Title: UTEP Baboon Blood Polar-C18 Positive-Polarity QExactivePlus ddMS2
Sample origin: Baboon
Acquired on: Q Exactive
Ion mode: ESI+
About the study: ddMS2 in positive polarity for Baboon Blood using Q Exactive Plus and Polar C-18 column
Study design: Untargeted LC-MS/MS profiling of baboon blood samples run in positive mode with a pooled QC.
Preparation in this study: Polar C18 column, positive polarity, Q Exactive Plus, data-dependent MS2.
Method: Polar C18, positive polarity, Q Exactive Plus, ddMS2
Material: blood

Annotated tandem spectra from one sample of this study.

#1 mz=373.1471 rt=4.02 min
57.0338 | 2 = C3H5O+
117.0548 | 1 = C5H9O3+
213.0736 | 1 = C8H14NaO5+
214.0766 | 1
301.1982 | 1
313.1258 | 21 = C13H22NaO7+
314.1296 | 3
329.1931 | 1
373.1467 | 100 = precursor
Annotation: Likely formula C15H26O9 ([M+Na]+, ion C15H26NaO9+).
Chance of each structure for C15H26O9 [M+Na]+: (5,6-diacetyloxy-2,3,4-trimethoxyhexyl) acetate, COC(COC(C)=O)C(OC)C(OC)C(COC(C)=O)OC(C)=O: 0.19; something else: 0.81

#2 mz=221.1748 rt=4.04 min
57.0702 | 5 = C4H9+
59.0494 | 53 = C3H7O+
69.0700 | 100 = C5H9+
70.0733 | 4
75.0441 | 3
85.0648 | 4 = C5H9O+
87.0805 | 29 = C5H11O+
90.9767 | 6
145.1223 | 24 = C8H17O2+
162.0551 | 4
174.9850 | 5
177.0466 | 11
186.0914 | 4
187.0991 | 5
194.0731 | 7
198.0011 | 4
204.0572 | 3
205.0415 | 22
221.1745 | 4 = precursor
Annotation: Likely formula C11H24O4 ([M+H]+, ion C11H25O4+).

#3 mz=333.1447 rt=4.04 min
96.0445 | 8 = C5H6NO+
136.0758 | 18 = C8H10NO+
138.0550 | 12 = C7H8NO2+
148.0757 | 17 = C9H10NO+
162.0913 | 9 = C10H12NO+
174.0914 | 42 = C11H12NO+
188.0707 | 19 = C11H10NO2+
190.0863 | 19 = C11H12NO2+
191.0815 | 100 = C10H11N2O2+
192.0848 | 9
198.0761 | 9 = C9H12NO4+
212.0917 | 12 = C10H14NO4+
215.1180 | 32 = C13H15N2O+
216.1020 | 48 = C13H14NO2+
231.1128 | 25 = C13H15N2O2+
232.1195 | 10
233.1279 | 8 = C13H17N2O2+
269.1287 | 16 = C16H17N2O2+
287.1384 | 8 = C16H19N2O3+
297.1233 | 9 = C17H17N2O3+
315.1339 | 32 = C17H19N2O4+
333.1444 | 89 = precursor
Annotation: Likely formula C17H20N2O5 ([M+H]+, ion C17H21N2O5+).

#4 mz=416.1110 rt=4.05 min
67.0544 | 5 = C5H7+
125.0153 | 26 = C7H6Cl+
138.0106 | 16 = C7H5ClN+
141.0188 | 3
179.0623 | 23 = C11H12Cl+
186.0914 | 21 = C12H12NO+
187.0991 | 24 = C12H13NO+•
194.0732 | 35 = C11H13ClN+
195.0765 | 4
204.0576 | 8 = C12H11ClN+
207.0572 | 44 = C12H12ClO+
208.0605 | 5
222.0680 | 100 = C12H13ClNO+
223.0714 | 13
240.0786 | 51 = C12H15ClNO2+
241.0820 | 6
357.1153 | 3
416.1110 | 9 = precursor
Annotation: Likely formula C18H22ClNO8 ([M+H]+, ion C18H23ClNO8+). Class: Organooxygen compounds.
Chance of each structure for C18H22ClNO8 [M+H]+: O=C(O)C1OC(ONC2(c3ccccc3Cl)CCCCC2=O)C(O)C(O)C1O (in silico): 0.22; something else: 0.78

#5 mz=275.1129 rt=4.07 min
57.0338 | 25 = C3H5O+
61.0286 | 3
117.0546 | 11 = C5H9O3+
159.0652 | 100 = C7H11O4+
160.0685 | 7
275.1133 | 6 = precursor
Annotation: The ion is C12H19O7+. This ion alone may not settle the call.

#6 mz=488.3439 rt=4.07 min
59.0494 | 40 = C3H7O+
87.0441 | 10 = C4H7O2+
89.0597 | 100 = C4H9O2+
90.0631 | 4
101.0597 | 10 = C5H9O2+
103.0754 | 38 = C5H11O2+
133.0860 | 50 = C6H13O3+
145.0861 | 4
147.1016 | 37 = C7H15O3+
161.1172 | 5 = C8H17O3+
177.1124 | 7 = C8H17O4+
191.1277 | 17 = C9H19O4+
205.1436 | 8 = C10H21O4+
249.1696 | 4 = C12H25O5+
431.1521 | 4
471.3163 | 12 = C22H47O10+
Annotation: Likely formula C22H46O10 ([M+NH4]+, ion C22H50NO10+). Class: Organooxygen compounds.
Chance of each structure for C22H46O10 [M+NH4]+: CCCOCCOCCOCCOCCOCCOCCOCCOCCOCCOC: 0.28; COCCOCCOCCOCCOCCOCCOCCOCCOCCOC(C)C: 0.11; something else: 0.61

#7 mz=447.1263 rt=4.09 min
89.0598 | 1
137.0598 | 29 = C8H9O2+
138.0631 | 1
149.0229 | 2 = C8H5O3+
161.0600 | 1 = C10H9O2+
191.0230 | 1
217.1221 | 3 = C14H17O2+
235.1333 | 10 = C14H19O3+
247.0490 | 1
247.9982 | 1
253.1440 | 15 = C14H21O4+
254.1470 | 1
261.0644 | 3
273.1226 | 1
279.0761 | 1
291.1342 | 1
321.0843 | 3
363.0975 | 5
386.1510 | 5
387.1520 | 1
405.1055 | 1
447.1254 | 100 = precursor
Annotation: Likely formula C17H28O11 ([M+K]+, ion C17H28KO11+). This ion alone may not settle the call.

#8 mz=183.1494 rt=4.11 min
57.0702 | 25 = C4H9+
72.0808 | 100 = C4H10N+
73.0841 | 4
83.0492 | 7 = C5H7O+
100.0757 | 74 = C5H10NO+
101.0790 | 4
113.9637 | 5
156.1384 | 16 = C9H18NO+
Annotation: The ion is C10H19N2O+.

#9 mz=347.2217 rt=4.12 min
81.0699 | 6 = C6H9+
93.0699 | 6 = C7H9+
95.0856 | 4 = C7H11+
135.1169 | 5 = C10H15+
139.0755 | 5 = C8H11O2+
147.1169 | 5 = C11H15+
149.1326 | 45 = C11H17+
225.1640 | 6 = C17H21+
243.1745 | 8 = C17H23O+
251.1796 | 5 = C19H23+
253.1950 | 6 = C19H25+
269.1902 | 8 = C19H25O+
271.2054 | 6 = C19H27O+
283.2057 | 4 = C20H27O+
285.1850 | 7 = C19H25O2+
287.2009 | 5 = C19H27O2+
293.1898 | 6 = C21H25O+
299.2003 | 5 = C20H27O2+
311.2006 | 16 = C21H27O2+
329.2112 | 35 = C21H29O3+
330.2146 | 8
347.2217 | 100 = precursor
Annotation: The ion is C21H31O4+.
Chance of each structure: Tetrahydrocortisone, CC12CCC(O)CC1CCC1C2C(=O)CC2(C)C1CCC2(O)C(=O)CO as [M+H-H2O]+: 0.19; CC12CCCC=C1CCC1C2C(=O)CC2(C)C1CCC2(O)C(=O)CO as [M+H]+: 0.09; 21-hydroxy-5beta-pregnane-3,11,20-trione, CC12CC(=O)C3C(CCC4CC(=O)CCC43C)C1CCC2C(=O)CO as [M+H]+: 0.06; something else: 0.66

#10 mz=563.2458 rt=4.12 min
199.0214 | 19 = C6H8NaO6+
217.0319 | 100 = C6H10NaO7+
218.0353 | 6
369.2034 | 18 = C21H30NaO4+
370.2063 | 3
Annotation: Likely formula C27H40O11 ([M+Na]+, ion C27H40NaO11+).

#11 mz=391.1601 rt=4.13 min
57.0338 | 18 = C3H5O+
117.0546 | 9 = C5H9O3+
149.0234 | 14 = C8H5O3+
159.0652 | 100 = C7H11O4+
160.0685 | 6
275.1126 | 15 = C12H19O7+
Annotation: The ion is C17H27O10+. This ion alone may not settle the call.

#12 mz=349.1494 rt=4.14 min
57.0338 | 32 = C3H5O+
61.0287 | 5 = C2H5O2+
75.0441 | 6 = C3H7O2+
85.0284 | 3
113.0597 | 15 = C6H9O2+
117.0546 | 100 = C5H9O3+
118.0579 | 5
131.0703 | 4
159.0652 | 8 = C7H11O4+
171.0652 | 3
173.0809 | 14 = C8H13O4+
191.0914 | 10 = C8H15O5+
233.1020 | 16 = C10H17O6+
Annotation: Tentative composition C15H25O9+.

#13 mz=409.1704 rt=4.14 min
57.0338 | 27 = C3H5O+
61.0286 | 3
113.0597 | 10 = C6H9O2+
117.0546 | 64 = C5H9O3+
159.0652 | 100 = C7H11O4+
160.0687 | 6
171.0651 | 5 = C8H11O4+
173.0809 | 11 = C8H13O4+
191.0914 | 5 = C8H15O5+
233.1019 | 15 = C10H17O6+
275.1125 | 13 = C12H19O7+
Annotation: The ion is C17H29O11+. Class: Glycerolipids.

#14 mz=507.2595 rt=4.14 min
131.0856 | 12 = C10H11+
133.1012 | 41 = C10H13+
135.1168 | 27 = C10H15+
145.1012 | 17 = C11H13+
147.1168 | 20 = C11H15+
157.1011 | 11 = C12H13+
159.1168 | 13 = C12H15+
227.1795 | 9 = C17H23+
253.1951 | 20 = C19H25+
267.2108 | 15 = C20H27+
271.2057 | 9 = C19H27O+
277.1951 | 28 = C21H25+
283.2057 | 28 = C20H27O+
295.2056 | 100 = C21H27O+
296.2088 | 20
301.2162 | 14 = C20H29O2+
313.2162 | 79 = C21H29O2+
314.2197 | 17
331.2268 | 39 = C21H31O3+
459.2376 | 17 = C26H35O7+
471.2378 | 23 = C27H35O7+
489.2486 | 22 = C27H37O8+
Annotation: The ion is C27H39O9+.
Chance of each structure: Cortolone-3-glucuronide, CC12CC(OC3OC(C(=O)O)C(O)C(O)C3O)CCC1CCC1C2C(=O)CC2(C)C1CCC2(O)C(O)CO as [M+H-2H2O]+: 0.18; CC12CCC(OC3OC(C(=O)O)C(O)C(O)C3O)CC1CCC1C2C(O)CC2(C)C1CCC2(O)C(=O)CO as [M+H-2H2O]+: 0.11; CC12CC(=O)C3C(CCC4CC(OC5OC(C(=O)O)C(O)C(O)C5O)CCC43C)C1CCC2C(=O)CO as [M+H-H2O]+: 0.06; CC12CC(=O)C3C(CCC4CC(O)CCC43C)C1CCC2C(=O)COC1OC(C(=O)O)C(O)C(O)C1O as [M+H-H2O]+: 0.04; something else: 0.61

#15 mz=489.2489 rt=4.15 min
89.0596 | 9
131.0855 | 12 = C10H11+
133.0864 | 8
133.1012 | 40 = C10H13+
135.1168 | 10 = C10H15+
145.1011 | 14 = C11H13+
147.1168 | 10 = C11H15+
157.1012 | 9 = C12H13+
159.1168 | 10 = C12H15+
251.1792 | 8 = C19H23+
253.1950 | 19 = C19H25+
267.2105 | 11 = C20H27+
277.1951 | 25 = C21H25+
283.2056 | 18 = C20H27O+
285.2207 | 7 = C20H29O+
295.2055 | 100 = C21H27O+
296.2088 | 20
313.2161 | 73 = C21H29O2+
314.2199 | 15
459.2380 | 11 = C26H35O7+
471.2373 | 18 = C27H35O7+
489.2482 | 41 = precursor
Annotation: The ion is C27H37O8+. Co-elutes with 14, which gives this ion as a fragment: possibly formed in the source.

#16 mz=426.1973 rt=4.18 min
57.0338 | 13 = C3H5O+
113.0597 | 6 = C6H9O2+
117.0546 | 37 = C5H9O3+
159.0652 | 100 = C7H11O4+
160.0685 | 6
171.0650 | 8 = C8H11O4+
173.0807 | 8 = C8H13O4+
233.1018 | 10 = C10H17O6+
275.1125 | 11 = C12H19O7+
289.1281 | 14 = C13H21O7+
349.1490 | 5 = C15H25O9+
391.1606 | 3
Annotation: Likely formula C17H28O11 ([M+NH4]+, ion C17H32NO11+).

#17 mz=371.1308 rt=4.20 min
113.0597 | 4 = C6H9O2+
171.0652 | 1
173.0809 | 2 = C8H13O4+
229.1071 | 3 = C11H17O5+
255.0834 | 1
311.1102 | 40 = C13H20NaO7+
312.1136 | 5
371.1307 | 100 = precursor
Annotation: Likely formula C15H24O9 ([M+Na]+, ion C15H24NaO9+).

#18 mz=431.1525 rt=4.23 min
57.0338 | 4 = C3H5O+
113.0597 | 7 = C6H9O2+
117.0546 | 3 = C5H9O3+
159.0652 | 4 = C7H11O4+
171.0652 | 3 = C8H11O4+
173.0809 | 6 = C8H13O4+
251.0893 | 2
311.1102 | 26 = C13H20NaO7+
312.1133 | 3
371.1313 | 53 = C15H24NaO9+
372.1345 | 8
431.1524 | 100 = precursor
Annotation: Likely formula C17H28O11 ([M+Na]+, ion C17H28NaO11+).
Chance of each structure for C17H28O11 [M+Na]+: CC(=O)OCC(COCC(CO)OCC(COC(C)=O)OC(C)=O)OC(C)=O: 0.20; CC(=O)OCC(COCC(O)COCC(COC(C)=O)OC(C)=O)OC(C)=O (in silico): 0.13; CC(=O)OCC(COCC(CO)OC(C)=O)OCC(COC(C)=O)OC(C)=O: 0.09; something else: 0.58

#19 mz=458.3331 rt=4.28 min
57.0338 | 4
59.0494 | 100 = C3H7O+
87.0440 | 8 = C4H7O2+
89.0597 | 84 = C4H9O2+
90.0631 | 4
101.0598 | 19 = C5H9O2+
103.0754 | 84 = C5H11O2+
104.0790 | 5
117.0912 | 9 = C6H13O2+
133.0861 | 21 = C6H13O3+
147.1016 | 61 = C7H15O3+
148.1049 | 4
159.0650 | 4
161.1173 | 23 = C8H17O3+
191.1283 | 13 = C9H19O4+
205.1434 | 18 = C10H21O4+
219.1584 | 6 = C11H23O4+
249.1697 | 7 = C12H25O5+
263.1866 | 5
281.1711 | 4
441.3055 | 20 = C21H45O9+
442.3082 | 5
Annotation: Likely formula C21H44O9 ([M+NH4]+, ion C21H48NO9+). Class: Organooxygen compounds.
Chance of each structure for C21H44O9 [M+NH4]+: CCCCOCCOCCOCCOCCOCCOCCOCCOCCOC: 0.17; something else: 0.83

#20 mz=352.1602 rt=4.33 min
57.0338 | 10 = C3H5O+
117.0546 | 14 = C5H9O3+
159.0652 | 100 = C7H11O4+
160.0687 | 6
233.1020 | 16 = C10H17O6+
275.1126 | 24 = C12H19O7+
288.0346 | 3
Annotation: The ion is C14H26NO9+.

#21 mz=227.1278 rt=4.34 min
55.0545 | 5 = C4H7+
67.0543 | 8 = C5H7+
79.0542 | 3 = C6H7+
81.0699 | 4 = C6H9+
83.0855 | 6 = C6H11+
84.9597 | 2
93.0699 | 3 = C7H9+
97.1012 | 20 = C7H13+
107.0855 | 7 = C8H11+
109.1013 | 3 = C8H13+
125.0961 | 31 = C8H13O+
126.0995 | 2
135.0805 | 4 = C9H11O+
153.0910 | 3 = C9H13O2+
161.9695 | 3
163.0026 | 3
163.9403 | 3
171.1015 | 5 = C9H15O3+
181.9507 | 2
186.9563 | 2
189.1122 | 22 = C9H17O4+
227.1278 | 100 = precursor
Annotation: The ion is C12H19O4+.

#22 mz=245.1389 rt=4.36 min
55.0545 | 11 = C4H7+
57.0338 | 14 = C3H5O+
67.0544 | 11 = C5H7+
79.0542 | 5 = C6H7+
81.0700 | 10 = C6H9+
83.0856 | 21 = C6H11+
93.0700 | 5 = C7H9+
97.1012 | 64 = C7H13+
107.0855 | 18 = C8H11+
109.1012 | 5 = C8H13+
125.0962 | 87 = C8H13O+
126.0995 | 6
133.1012 | 5
135.0804 | 6 = C9H11O+
143.1067 | 6
153.0910 | 6 = C9H13O2+
171.1016 | 13 = C9H15O3+
176.9717 | 8
189.1123 | 94 = C9H17O4+
190.1157 | 9
209.1541 | 8
245.1382 | 100 = precursor
Annotation: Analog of Diethyl 2-methyl-3-oxosuccinate (CCOC(=O)C(=O)C(C)C(=O)OCC); mass difference +42.0470, +C3H6. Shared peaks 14, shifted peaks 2. So [M+H]+ of C12H20O5. The link is tentative.

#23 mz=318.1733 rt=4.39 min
67.0544 | 3 = C5H7+
76.0216 | 5 = C2H6NS+
81.0700 | 5 = C6H9+
87.0263 | 4 = C4H7S+
93.0699 | 3 = C7H9+
95.0855 | 5 = C7H11+
97.0107 | 7 = C5H5S+
132.0115 | 3 = C4H6NO2S+
135.1170 | 3 = C10H15+
137.0420 | 6 = C8H9S+
161.1322 | 2 = C12H17+
196.1697 | 16 = C12H22NO+
214.1806 | 6 = C12H24NO2+
237.1309 | 20 = C14H21OS+
238.1346 | 3
254.1574 | 31 = C14H24NOS+
255.1637 | 4
272.1680 | 24 = C14H26NO2S+
273.1719 | 3
300.1629 | 29 = C15H26NO3S+
301.1664 | 3
318.1734 | 100 = precursor
Annotation: Likely formula C15H27NO4S ([M+H]+, ion C15H28NO4S+).
Chance of each structure for C15H27NO4S [M+H]+: O=C(O)CCCCCCCCCCC1NC(C(=O)O)CS1 (in silico): 0.15; O=C(O)CCCCCCCCC=CCNC(CS)C(=O)O (in silico): 0.05; something else: 0.80

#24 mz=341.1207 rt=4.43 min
125.0598 | 1 = C7H9O2+
143.0704 | 3 = C7H11O3+
159.0652 | 4 = C7H11O4+
181.0472 | 3 = C7H10NaO4+
183.0629 | 31 = C7H12NaO4+
184.0662 | 2
199.0965 | 2 = C10H15O4+
259.1177 | 4 = C12H19O6+
281.0996 | 20 = C12H18NaO6+
282.1034 | 2
341.1206 | 100 = precursor
Annotation: Likely formula C14H22O8 ([M+Na]+, ion C14H22NaO8+).
Chance of each structure for C14H22O8 [M+Na]+: CC(=O)OCC(COC(=O)CCCCCC(=O)O)OC(C)=O (in silico): 0.10; CC(=O)OCC(COC(C)=O)OC(=O)CCC(C)CC(=O)O: 0.07; CC(=O)OCC(COC(C)=O)OC(=O)CCCCCC(=O)O (in silico): 0.05; something else: 0.78

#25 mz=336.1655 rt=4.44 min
57.0338 | 5 = C3H5O+
69.0700 | 3
117.0546 | 5 = C5H9O3+
125.0597 | 4 = C7H9O2+
143.0704 | 16 = C7H11O3+
159.0652 | 100 = C7H11O4+
160.0686 | 7
161.0808 | 5 = C7H13O4+
199.0966 | 6 = C10H15O4+
259.1178 | 31 = C12H19O6+
260.1213 | 4
301.1282 | 5 = C14H21O7+
Annotation: Likely formula C14H22O8 ([M+NH4]+, ion C14H26NO8+).
Chance of each structure for C14H22O8 [M+NH4]+: CC(=O)OCC(COC(C)=O)OC(=O)CCC(C)CC(=O)O: 0.09; CC(=O)OCC(COC(C)=O)OC(=O)CCCCCC(=O)O (in silico): 0.08; CC(=O)OCC(COC(=O)CCCCCC(=O)O)OC(C)=O (in silico): 0.05; something else: 0.78
